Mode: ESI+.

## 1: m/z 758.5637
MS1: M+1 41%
strong (>30%): 184.071 [C5H15NO4P+]
medium (5-30%): 124.998 [C2H6O4P+]
weak (<5%): 166.058
Annotation: Lipid: PC 34:2 (C42H80NO8P, [M+H]+). RT = 811 s CE 58.

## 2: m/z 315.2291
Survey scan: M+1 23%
strong (>30%): 109.063 [C7H9O+]
medium (5-30%): 107.047 [C7H7O+] 119.085 [C9H11+] 121.096 123.078 124.081 135.115 [C10H15+] 137.094 [C9H13O+] 147.115 [C11H15+] 159.115 [C12H15+] 161.131 [C12H17+] 173.129 [C13H17+] 201.097 213.160 [C16H21+] 315.225 [C21H31O2+ precursor]
weak (<5%): 169.084 189.160 223.146
Annotation: progesterone, CC(=O)C1CCC2C3CCC4=CC(=O)CCC4(C)C3CCC12C or a close isomer (C21H30O2, [M+H]+). Likely class: Steroids and steroid derivatives. (p = 0.93). RT = 792 s CE 23.
Ranked candidates for C21H30O2 [M+H]+: progesterone, CC(=O)C1CCC2C3CCC4=CC(=O)CCC4(C)C3CCC12C: 0.43; CC=C1C(O)CC2C3CCC4=CC(=O)CCC4(C)C3CCC12C: 0.12; CCC12CCC3C(CCC4=CC(=O)CCC43C)C1CCC2C=O: 0.07; C=C1CC2(C)C(=CC1=O)CCC1C2CCC2(C)C1CCC2(C)O: 0.06; CC1OC12CCC1C3CCC4=CC(=O)CCC4(C)C3CCC12C: 0.05; none of these: 0.27

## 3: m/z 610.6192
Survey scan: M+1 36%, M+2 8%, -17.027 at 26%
strong (>30%): 282.276 [C18H36NO+] 310.307 [C20H40NO+]
medium (5-30%): 174.090 195.065 281.288 309.324 [C20H41N2+]
weak (<5%): 501.202
Annotation: Composition C38H80N3O2+; not identified further. This ion alone may not settle the call. (p = 0.98). RT = 818 s CE 46.

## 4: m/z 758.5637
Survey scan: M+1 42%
strong (>30%): 184.071 [C5H15NO4P+]
medium (5-30%): 124.998 [C2H6O4P+]
Annotation: Level 3: PC 34:2 | C42H80NO8P | [M+H]+. RT = 833 s CE 58.

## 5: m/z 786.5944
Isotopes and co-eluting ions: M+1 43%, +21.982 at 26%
strong (>30%): 184.071 [C5H15NO4P+]
medium (5-30%): 104.106 [C5H14NO+] 124.999 [C2H6O4P+] 185.077
Annotation: PC 36:2, C44H84NO8P, [M+H]+; phosphatidylcholine by its class-specific fragments. Sum composition; the individual chains are not resolved. RT = 776 s CE 60.

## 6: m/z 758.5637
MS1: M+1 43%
strong (>30%): 184.071 [C5H15NO4P+]
medium (5-30%): 124.997 [C2H6O4P+]
Annotation: phosphatidylcholine; PC 34:2; C42H80NO8P; [M+H]+. RT = 781 s CE 58.

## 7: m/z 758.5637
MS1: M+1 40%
strong (>30%): 184.071 [C5H15NO4P+]
medium (5-30%): 124.998 [C2H6O4P+]
weak (<5%): 104.105 [C5H14NO+]
Annotation: [M+H]+ of PC 34:2, C42H80NO8P (rule-based lipid annotation). RT = 772 s CE 58.

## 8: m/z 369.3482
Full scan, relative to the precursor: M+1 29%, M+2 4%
strong (>30%): 107.083 109.100 [C8H13+] 121.100 [C9H13+] 147.115 [C11H15+] 161.130
medium (5-30%): 105.067 113.057 123.115 [C9H15+] 133.100 [C10H13+] 135.113 136.118 149.132 159.114 [C12H15+] 175.151 176.149 201.161 [C15H21+] 324.319 369.352
Annotation: Composition C27H45+; not identified further. Likely class: Steroids and steroid derivatives. (p = 0.99). RT = 823 s CE 27.

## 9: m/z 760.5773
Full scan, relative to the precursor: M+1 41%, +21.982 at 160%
strong (>30%): 184.071 [C5H15NO4P+]
medium (5-30%): 124.999 [C2H6O4P+] 185.074
Annotation: phosphatidylcholine; PC 34:1; C42H82NO8P; [M+H]+. RT = 838 s CE 58.

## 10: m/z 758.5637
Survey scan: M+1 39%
strong (>30%): 184.071 [C5H15NO4P+]
medium (5-30%): 124.997 166.059
Annotation: phosphatidylcholine; PC 34:2; C42H80NO8P; [M+H]+. Sum composition; the individual chains are not resolved. RT = 791 s CE 58.

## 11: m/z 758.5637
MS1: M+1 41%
strong (>30%): 184.071 [C5H15NO4P+]
medium (5-30%): 125.000
weak (<5%): 104.105 [C5H14NO+] 109.066
Annotation: Fragments are those of a phosphatidylcholine. Mass fits PC 34:2, C42H80NO8P, as [M+H]+. RT = 844 s CE 58.

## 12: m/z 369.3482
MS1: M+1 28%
strong (>30%): 105.068 109.100 [C8H13+] 121.099 123.115 [C9H15+] 135.115 [C10H15+] 147.115 [C11H15+] 149.131 [C11H17+] 161.130 [C12H17+]
medium (5-30%): 107.082 111.116 [C8H15+] 119.086 133.099 [C10H13+] 163.146 [C12H19+] 175.144 203.181 213.160 [C16H21+] 215.178 369.348 [C27H45+ precursor]
Annotation: Composition C27H45+; not identified further. Likely class: Steroids and steroid derivatives. (p = 1.00). RT = 781 s CE 27.

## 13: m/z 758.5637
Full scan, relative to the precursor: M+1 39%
strong (>30%): 184.070 [C5H15NO4P+]
medium (5-30%): 124.998 [C2H6O4P+] 166.059
Annotation: [M+H]+ of PC 34:2, C42H80NO8P (rule-based lipid annotation). RT = 822 s CE 58.

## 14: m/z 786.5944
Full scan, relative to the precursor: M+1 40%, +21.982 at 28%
strong (>30%): 184.071 [C5H15NO4P+]
medium (5-30%): 124.998 [C2H6O4P+]
weak (<5%): 185.074
Annotation: Composition C44H85NO8P+; not identified further. Likely class: Glycerophospholipids. (p = 1.00). RT = 823 s CE 60.

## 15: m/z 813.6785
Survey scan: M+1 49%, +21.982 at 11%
strong (>30%): 184.071 [C5H15NO4P+]
medium (5-30%): 124.998 [C2H6O4P+]
Annotation: Fragments are those of a sphingomyelin. Mass fits SM 42:2;O2, C47H93N2O6P, as [M+H]+. RT = 772 s CE 63.

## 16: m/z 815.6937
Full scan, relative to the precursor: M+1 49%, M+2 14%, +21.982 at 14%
strong (>30%): 184.071 [C5H15NO4P+]
medium (5-30%): 124.998 [C2H6O4P+]
Annotation: Fragments are those of a sphingomyelin. Mass fits SM 42:1;O2, C47H95N2O6P, as [M+H]+. Sum composition; the individual chains are not resolved. RT = 830 s CE 63.

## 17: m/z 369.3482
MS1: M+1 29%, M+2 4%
strong (>30%): 105.068 [C8H9+] 109.100 [C8H13+] 147.115 [C11H15+] 161.132
medium (5-30%): 115.038 119.086 123.113 131.086 135.114 [C10H15+] 137.131 [C10H17+] 159.114 [C12H15+] 184.041 189.160 [C14H21+] 216.176 259.238 [C19H31+] 318.060 324.320 369.350 [C27H45+ precursor]
Annotation: Composition C27H45+; not identified further. Likely class: Steroids and steroid derivatives. (p = 0.99). RT = 844 s CE 27.

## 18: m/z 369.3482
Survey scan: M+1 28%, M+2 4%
strong (>30%): 105.070 109.100 [C8H13+] 123.114 133.099 [C10H13+] 135.116 [C10H15+] 147.115 [C11H15+] 161.130 [C12H17+]
medium (5-30%): 107.085 [C8H11+] 111.116 [C8H15+] 114.089 119.085 [C9H11+] 137.131 [C10H17+] 152.068 189.160 201.162 [C15H21+] 243.204 324.320 369.348 [C27H45+ precursor]
Annotation: Composition C27H45+; not identified further. (p = 0.98). RT = 833 s CE 27.

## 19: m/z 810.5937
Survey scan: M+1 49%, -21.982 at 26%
strong (>30%): 184.071 [C5H15NO4P+]
medium (5-30%): 124.998 [C2H6O4P+]
Annotation: C46H85NO8P+; most likely C46H84NO8P as [M+H]+. No structure assigned. Likely class: Glycerophospholipids. (p = 0.94). RT = 844 s CE 62.

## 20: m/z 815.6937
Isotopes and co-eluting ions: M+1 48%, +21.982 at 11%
strong (>30%): 184.071 [C5H15NO4P+]
medium (5-30%): 124.998 [C2H6O4P+]
Annotation: SM 42:1;O2, C47H95N2O6P, [M+H]+; sphingomyelin by its class-specific fragments. Sum composition; the individual chains are not resolved. RT = 768 s CE 63.

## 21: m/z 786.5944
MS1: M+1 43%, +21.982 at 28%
strong (>30%): 184.071 [C5H15NO4P+]
medium (5-30%): 124.998 [C2H6O4P+] 166.060 [C5H13NO3P+] 185.074
Annotation: Lipid: PC 36:2 (C44H84NO8P, [M+H]+). Only the total of carbons and double bonds is known. RT = 837 s CE 60.

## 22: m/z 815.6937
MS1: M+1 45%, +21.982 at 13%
strong (>30%): 184.071 [C5H15NO4P+]
medium (5-30%): 124.998 [C2H6O4P+]
Annotation: [M+H]+ of SM 42:1;O2, C47H95N2O6P (rule-based lipid annotation). RT = 805 s CE 63.

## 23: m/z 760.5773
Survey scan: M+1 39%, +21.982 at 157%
strong (>30%): 184.071 [C5H15NO4P+]
medium (5-30%): 124.998 [C2H6O4P+]
weak (<5%): 104.106 [C5H14NO+]
Annotation: PC 34:1, C42H82NO8P, [M+H]+; phosphatidylcholine by its class-specific fragments. RT = 816 s CE 58.

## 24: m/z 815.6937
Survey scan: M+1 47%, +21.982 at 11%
strong (>30%): 184.071 [C5H15NO4P+]
medium (5-30%): 124.999 [C2H6O4P+]
Annotation: [M+H]+ of SM 42:1;O2, C47H95N2O6P (rule-based lipid annotation). Only the total of carbons and double bonds is known. RT = 778 s CE 63.

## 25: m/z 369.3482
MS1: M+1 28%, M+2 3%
strong (>30%): 107.083 109.100 [C8H13+] 119.085 [C9H11+] 135.116 [C10H15+] 147.116 [C11H15+] 161.130 [C12H17+]
medium (5-30%): 105.068 [C8H9+] 121.100 [C9H13+] 123.115 [C9H15+] 125.130 [C9H17+] 131.083 133.099 [C10H13+] 145.099 [C11H13+] 149.131 [C11H17+] 151.146 [C11H19+] 159.115 [C12H15+] 201.162 [C15H21+] 215.179
Annotation: Composition C27H45+; not identified further. (p = 0.98). RT = 762 s CE 27.

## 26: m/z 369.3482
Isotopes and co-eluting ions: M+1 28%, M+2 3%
strong (>30%): 109.099 [C8H13+] 133.099 [C10H13+] 147.115 [C11H15+] 161.130 [C12H17+]
medium (5-30%): 105.067 107.085 [C8H11+] 119.085 121.099 [C9H13+] 123.114 131.081 135.115 [C10H15+] 137.130 [C10H17+] 149.131 [C11H17+] 158.105 163.143 175.143 203.176 369.350 [C27H45+ precursor]
Annotation: Composition C27H45+; not identified further. Likely class: Steroids and steroid derivatives. (p = 1.00). RT = 772 s CE 27.

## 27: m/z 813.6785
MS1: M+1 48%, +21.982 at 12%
strong (>30%): 184.072 [C5H15NO4P+]
medium (5-30%): 124.998 [C2H6O4P+]
Annotation: SM 42:2;O2, C47H93N2O6P, [M+H]+; sphingomyelin by its class-specific fragments. RT = 781 s CE 63.

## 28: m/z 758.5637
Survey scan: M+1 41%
strong (>30%): 184.071 [C5H15NO4P+]
medium (5-30%): 124.998 [C2H6O4P+]
Annotation: Level 3: PC 34:2 | C42H80NO8P | [M+H]+. RT = 763 s CE 58.

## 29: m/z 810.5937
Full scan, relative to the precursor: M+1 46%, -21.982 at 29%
strong (>30%): 184.071 [C5H15NO4P+]
medium (5-30%): 124.999 [C2H6O4P+] 146.980
weak (<5%): 185.073
Annotation: C46H85NO8P+; most likely C46H84NO8P as [M+H]+. No structure assigned. Likely class: Glycerophospholipids. (p = 0.91). RT = 798 s CE 62.

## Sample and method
Organism or sample type: Homo sapiens
Instrument: Agilent 6550 QTOF
Method: RPLC positive mode
Material: follicular fluid
Sample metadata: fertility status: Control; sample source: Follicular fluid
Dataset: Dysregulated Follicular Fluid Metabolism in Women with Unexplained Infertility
